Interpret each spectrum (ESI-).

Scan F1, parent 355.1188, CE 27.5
{"peakList": [[340.0953, 100.0, "C19H16O6-•"], [355.1190, 97.1, "C20H19O6- precursor"], [269.0819, 40.6, "C16H13O4-"], [297.0769, 36.0, "C17H13O5-"], [325.0721, 27.7, "C18H13O6-"], [312.1004, 6.5], [341.0996, 4.9], [281.0816, 4.4, "C17H13O4-"], [224.0469, 2.8], [284.1054, 2.8], [253.0866, 2.1], [239.0703, 2.0], [266.0581, 2.0]]}
Annotation: Ion C20H19O6-, likely [M-H]- of C20H20O6; structure open.
Structure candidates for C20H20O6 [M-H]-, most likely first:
  COc1cc(-c2oc3c(OC)cc(CCCO)cc3c2C=O)ccc1O (15%)
  not listed (85%)

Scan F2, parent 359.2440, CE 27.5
{"peakList": [[285.2072, 100.0, "C16H29O4-"], [223.2063, 79.5, "C15H27O-"], [267.1967, 61.7, "C16H27O3-"], [359.2442, 43.3, "C19H35O6- precursor"], [59.0124, 4.9], [286.2108, 4.8], [224.2094, 3.6], [268.2001, 3.1], [217.0027, 2.5], [241.2170, 2.0]]}
Annotation: Composition C19H35O6-; not identified further.

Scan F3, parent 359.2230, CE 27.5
{"peakList": [[359.2231, 100.0, "C22H31O4- precursor"], [315.2331, 66.3, "C21H31O2-"], [233.1544, 24.8, "C15H21O2-"], [235.1333, 7.3, "C14H19O3-"], [245.1542, 7.3, "C16H21O2-"], [119.0488, 5.2], [316.2361, 5.0], [106.0410, 4.0], [121.0282, 3.8], [189.1275, 3.4], [217.1227, 2.2], [107.0489, 1.9], [297.2223, 1.9], [234.1581, 1.7], [175.1124, 1.6], [84.0361, 1.4], [203.1436, 1.4]]}
Annotation: Ion C22H31O4-, likely [M-H]- of C22H32O4; structure open.

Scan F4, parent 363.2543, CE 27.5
{"peakList": [[363.2543, 100.0, "C22H35O4- precursor"], [319.2642, 68.8, "C21H35O2-"], [317.2485, 39.5, "C21H33O2-"], [233.1906, 6.4, "C16H25O-"], [261.1861, 6.4, "C17H25O2-"], [320.2679, 4.3], [106.0410, 4.0], [301.2538, 3.6, "C21H33O-"], [318.2520, 2.6], [121.0281, 2.5], [85.0645, 2.0]]}
Annotation: Composition C22H35O4-; not identified further.

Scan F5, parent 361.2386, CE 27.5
{"peakList": [[317.2487, 100.0, "C21H33O2-"], [361.2389, 83.9, "C22H33O4- precursor"], [121.0282, 25.1], [108.0203, 17.1], [316.2409, 15.9, "C21H32O2-•"], [122.0362, 8.9], [152.0107, 2.7], [134.0359, 2.3]]}
Annotation: Composition C22H33O4-; not identified further.

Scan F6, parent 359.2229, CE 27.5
{"peakList": [[359.2231, 100.0, "C22H31O4- precursor"], [315.2329, 75.8, "C21H31O2-"], [203.1435, 15.7, "C14H19O-"], [233.1543, 10.7, "C15H21O2-"], [119.0490, 7.5], [316.2360, 6.1], [106.0409, 5.6], [235.1333, 4.8, "C14H19O3-"], [121.0283, 4.7], [245.1545, 3.7, "C16H21O2-"], [217.1229, 3.4, "C14H17O2-"], [107.0491, 3.1], [175.1119, 2.8], [205.1227, 2.5], [134.0360, 1.9], [219.1391, 1.9], [297.2227, 1.9], [189.1278, 1.8], [133.0645, 1.7]]}
Annotation: Ion C22H31O4-, likely [M-H]- of C22H32O4; structure open. Class: Benzene and substituted derivatives.

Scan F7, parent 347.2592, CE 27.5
{"peakList": [[303.2694, 100.0, "C21H35O-"], [347.2594, 58.6, "C22H35O3- precursor"], [121.0283, 11.4], [106.0410, 8.1], [304.2729, 6.6], [119.0489, 2.9]]}
Annotation: Ion C22H35O3-, likely [M-H]- of C22H36O3; structure open.
Structure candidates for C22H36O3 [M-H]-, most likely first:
  Anacardic acid, CCCCCCCCCCCCCCCc1cccc(O)c1C(=O)O (20%)
  CC(C)CCCCCCCCCCCCc1cccc(O)c1C(=O)O (in silico) (3%)
  not listed (77%)

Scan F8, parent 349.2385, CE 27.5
{"peakList": [[349.2386, 100.0, "C21H33O4- precursor"], [305.2487, 88.9, "C20H33O2-"], [303.2330, 44.6, "C20H31O2-"], [275.2383, 7.4, "C19H31O-"], [306.2521, 7.1], [121.0282, 6.0], [106.0411, 5.3], [287.2378, 4.1, "C20H31O-"], [304.2365, 2.9], [119.0489, 2.7], [59.0124, 1.9]]}
Annotation: Composition C21H33O4-; not identified further.

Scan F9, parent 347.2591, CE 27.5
{"peakList": [[303.2693, 100.0, "C21H35O-"], [347.2592, 61.8, "C22H35O3- precursor"], [106.0410, 13.0], [121.0282, 9.8], [304.2726, 7.6], [119.0489, 3.2], [92.0253, 2.4]]}
Annotation: Ion C22H35O3-, likely [M-H]- of C22H36O3; structure open.
Structure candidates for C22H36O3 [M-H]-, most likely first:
  Anacardic acid, CCCCCCCCCCCCCCCc1cccc(O)c1C(=O)O (20%)
  CC(C)CCCCCCCCCCCCc1cccc(O)c1C(=O)O (in silico) (3%)
  not listed (77%)

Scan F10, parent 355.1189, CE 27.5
{"peakList": [[355.1190, 100.0, "C20H19O6- precursor"], [340.0954, 66.0, "C19H16O6-•"], [297.0767, 18.6, "C17H13O5-"], [309.0768, 17.8, "C18H13O5-"], [269.0821, 13.8, "C16H13O4-"], [325.0720, 11.1, "C18H13O6-"], [281.0812, 8.4], [312.1007, 8.3, "C18H16O5-•"], [119.0127, 5.7], [296.0689, 4.1], [341.0979, 3.8], [266.0231, 3.7], [342.0737, 3.1], [339.0876, 3.0, "C19H15O6-"], [253.0890, 2.8], [310.0840, 2.8], [238.0275, 2.7], [294.0539, 2.7], [59.0124, 2.5], [249.0560, 2.4], [266.0569, 2.4], [267.0661, 2.4], [282.0900, 2.1], [311.0912, 2.1], [282.0536, 1.6], [252.0421, 1.5], [268.0731, 1.5], [281.0471, 1.5]]}
Annotation: Composition C20H19O6-; not identified further.

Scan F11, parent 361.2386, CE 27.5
{"peakList": [[317.2485, 100.0, "C21H33O2-"], [361.2387, 94.3, "C22H33O4- precursor"], [122.0360, 32.0], [135.0439, 16.2], [318.2522, 6.4], [149.0597, 3.2]]}
Annotation: Composition C22H33O4-; not identified further. Class: Benzene and substituted derivatives.

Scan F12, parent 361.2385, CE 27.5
{"peakList": [[317.2486, 100.0, "C21H33O2-"], [361.2387, 81.3, "C22H33O4- precursor"], [318.2518, 9.1], [106.0411, 7.3], [121.0282, 5.2], [119.0490, 4.6], [299.2380, 3.5], [233.1541, 2.1]]}
Annotation: Composition C22H33O4-; not identified further.

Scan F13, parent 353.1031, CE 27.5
{"peakList": [[353.1033, 100.0, "C20H17O6- precursor"], [338.0798, 96.7, "C19H14O6-•"], [251.0712, 84.0, "C16H11O3-"], [323.0563, 82.6, "C18H11O6-"], [279.0664, 79.0, "C17H11O4-"], [295.0613, 40.8, "C17H11O5-"], [263.0714, 35.5, "C17H11O3-"], [322.0845, 33.7, "C19H14O5-•"], [294.0896, 27.3, "C18H14O4-•"], [235.0762, 20.0, "C16H11O2-"], [307.0616, 17.8, "C18H11O5-"], [223.0759, 15.1, "C15H11O2-"], [207.0809, 12.8, "C15H11O-"], [337.0717, 11.8, "C19H13O6-"], [264.0790, 10.6, "C17H12O3-•"], [262.0639, 10.2, "C17H10O3-•"], [234.0683, 9.5], [310.0844, 9.3], [250.0634, 8.0], [323.0913, 7.7], [321.0770, 7.4, "C19H13O5-"], [195.0806, 7.0], [233.0598, 6.8], [277.0879, 6.2, "C18H13O3-"], [59.0124, 5.7], [324.0601, 5.7], [209.0602, 5.6, "C14H9O2-"], [206.0729, 5.5]]}
Annotation: Composition C20H17O6-; not identified further.

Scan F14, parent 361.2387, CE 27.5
{"peakList": [[361.2387, 100.0, "C22H33O4- precursor"], [299.2381, 45.5, "C21H31O-"], [219.1386, 21.9, "C14H19O2-"], [203.1435, 19.6, "C14H19O-"], [317.2484, 18.1, "C21H33O2-"], [119.0489, 8.5], [121.0281, 5.9], [315.2325, 5.7, "C21H31O2-"], [106.0411, 3.6], [300.2412, 2.9], [107.0489, 2.5], [191.1432, 2.1], [113.0957, 1.5], [133.0648, 1.2], [59.0124, 1.0], [233.1552, 1.0]]}
Annotation: Composition C22H33O4-; not identified further.

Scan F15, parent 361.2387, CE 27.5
{"peakList": [[317.2487, 100.0, "C21H33O2-"], [361.2389, 91.0, "C22H33O4- precursor"], [122.0360, 33.9], [135.0440, 17.5], [318.2527, 4.0], [149.0601, 3.2]]}
Annotation: Composition C22H33O4-; not identified further.

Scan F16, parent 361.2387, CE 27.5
{"peakList": [[361.2386, 100.0, "C22H33O4- precursor"], [317.2484, 84.8, "C21H33O2-"], [275.2382, 9.6, "C19H31O-"], [318.2521, 6.0], [81.0332, 4.2], [316.2349, 3.2], [122.0360, 3.1], [299.2385, 3.1], [135.0438, 2.4]]}
Annotation: Composition C22H33O4-; not identified further. Class: Benzene and substituted derivatives.

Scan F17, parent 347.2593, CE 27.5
{"peakList": [[303.2694, 100.0, "C21H35O-"], [347.2593, 53.2, "C22H35O3- precursor"], [121.0283, 11.8], [106.0410, 7.5], [304.2735, 6.0], [119.0490, 3.9]]}
Annotation: Ion C22H35O3-, likely [M-H]- of C22H36O3; structure open.
Structure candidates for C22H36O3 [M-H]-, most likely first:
  Anacardic acid, CCCCCCCCCCCCCCCc1cccc(O)c1C(=O)O (20%)
  CC(C)CCCCCCCCCCCCc1cccc(O)c1C(=O)O (in silico) (3%)
  not listed (77%)

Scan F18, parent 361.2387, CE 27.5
{"peakList": [[317.2487, 100.0, "C21H33O2-"], [361.2388, 74.7, "C22H33O4- precursor"], [106.0411, 8.1], [121.0281, 5.6], [119.0489, 3.8], [318.2519, 3.8]]}
Annotation: Composition C22H33O4-; not identified further. Class: Benzene and substituted derivatives.

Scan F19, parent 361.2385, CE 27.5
{"peakList": [[361.2387, 100.0, "C22H33O4- precursor"], [317.2486, 47.0, "C21H33O2-"], [287.2380, 22.4, "C20H31O-"], [299.2381, 20.7, "C21H31O-"], [315.2327, 9.4, "C21H31O2-"], [119.0490, 7.6], [259.2066, 7.5, "C18H27O-"], [106.0409, 5.5], [245.1909, 5.0, "C17H25O-"], [121.0282, 4.8], [133.0645, 2.3], [247.1704, 2.0, "C16H23O2-"], [318.2526, 1.5], [300.2416, 1.4], [92.0253, 1.1], [231.1755, 1.1], [288.2405, 1.1], [175.1122, 1.0], [271.2070, 1.0]]}
Annotation: Composition C22H33O4-; not identified further.

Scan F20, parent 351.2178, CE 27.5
{"peakList": [[351.2178, 100.0, "C20H31O5- precursor"], [307.2280, 54.5, "C19H31O3-"], [305.2124, 26.3, "C19H29O3-"], [219.1386, 13.6, "C14H19O2-"], [285.1864, 7.5, "C19H25O2-"], [289.2173, 6.5, "C19H29O2-"], [191.1433, 5.8], [85.0645, 4.7], [308.2323, 3.9], [287.2019, 3.0, "C19H27O2-"], [245.1546, 2.7, "C16H21O2-"], [259.2063, 2.6, "C18H27O-"], [233.1541, 2.4, "C15H21O2-"], [121.0282, 2.2], [306.2156, 2.2], [106.0410, 1.6], [307.1566, 1.6], [333.1349, 1.6], [275.2004, 1.4], [159.0441, 1.3], [271.2070, 1.2], [59.0125, 1.1], [192.9574, 1.1], [217.1596, 1.1]]}
Annotation: Composition C20H31O5-; not identified further.

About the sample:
Species named by the depositors: Ginkgo biloba
Instrument: Q Exactive
Dataset: Reference metabolome of Ginkgo biloba, several tissues, redundant spectra removed
